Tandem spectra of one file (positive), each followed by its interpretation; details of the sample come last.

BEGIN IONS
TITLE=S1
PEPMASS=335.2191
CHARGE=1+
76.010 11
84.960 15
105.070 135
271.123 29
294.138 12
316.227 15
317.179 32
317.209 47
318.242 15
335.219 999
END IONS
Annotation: The ion is C18H32NaO4+. Another ion of the same compound would help confirm this. (p = 0.97). It comes off at 287 s.

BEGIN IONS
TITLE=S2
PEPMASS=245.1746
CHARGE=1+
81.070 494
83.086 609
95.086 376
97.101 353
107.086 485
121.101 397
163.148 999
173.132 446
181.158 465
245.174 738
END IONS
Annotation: [M+H]+, C13H24O4, O=C(O)CCCCCCCCCCCC(=O)O, Brassylic acid [level 2] The spectrum does not place double bonds or branches. It comes off at 294 s.

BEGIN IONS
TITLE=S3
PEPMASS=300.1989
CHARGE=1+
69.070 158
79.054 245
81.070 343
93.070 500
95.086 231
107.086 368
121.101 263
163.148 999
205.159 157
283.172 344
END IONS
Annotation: Main product ions: 163.148 C12H19+, 93.070 C7H9+. The ion is C16H30NO2S+. (p = 0.93). It comes off at 294 s.

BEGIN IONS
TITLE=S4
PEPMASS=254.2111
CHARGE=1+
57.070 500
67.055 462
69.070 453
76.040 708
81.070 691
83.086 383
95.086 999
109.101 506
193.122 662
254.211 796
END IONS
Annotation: Fragment formulas: 95.086 C7H11+, 81.070 C6H9+, 76.040 C2H6NO2+. The ion is C15H28NO2+. (p = 0.93). It comes off at 301 s.

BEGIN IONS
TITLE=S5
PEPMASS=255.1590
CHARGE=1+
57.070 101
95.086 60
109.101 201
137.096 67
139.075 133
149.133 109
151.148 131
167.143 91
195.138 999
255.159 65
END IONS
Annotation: The ion is C14H23O4+. (p = 0.99). It comes off at 288 s.

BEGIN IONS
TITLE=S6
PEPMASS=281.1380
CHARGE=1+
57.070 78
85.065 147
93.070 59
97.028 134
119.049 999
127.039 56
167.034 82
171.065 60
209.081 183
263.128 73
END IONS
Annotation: The ion is C15H21O5+. (p = 0.99). It comes off at 303 s.

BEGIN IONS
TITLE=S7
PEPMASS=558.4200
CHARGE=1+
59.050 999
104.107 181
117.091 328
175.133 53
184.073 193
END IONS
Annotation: PPG (9), CC(O)COC(C)COC(C)COC(C)COC(C)COC(C)COC(C)COC(C)COC(C)CO; C27H56O10, [M+NH4]+. No standard was run. Likely class: Organooxygen compounds. (p = 0.91). It comes off at 297 s.
Ranked candidates for C27H56O10 [M+NH4]+: 91% PPG (9), CC(O)COC(C)COC(C)COC(C)COC(C)COC(C)COC(C)COC(C)COC(C)CO; 9% none of these

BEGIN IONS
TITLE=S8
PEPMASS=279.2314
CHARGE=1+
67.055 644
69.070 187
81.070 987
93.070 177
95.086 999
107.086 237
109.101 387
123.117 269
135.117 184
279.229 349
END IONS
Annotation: The ion is C18H31O2+. (p = 1.00). It comes off at 300 s.

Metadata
Source: Mus musculus
Mass spectrometer: Q Exactive
Sample: treatment: control (no sleep deprivation); extract: methanol-water (4:1); health: healthy; material: serum; strain: C57BL/6N; method: C18 reverse phase, positive mode, Q Exactive
Project: ONR Primary - plasma
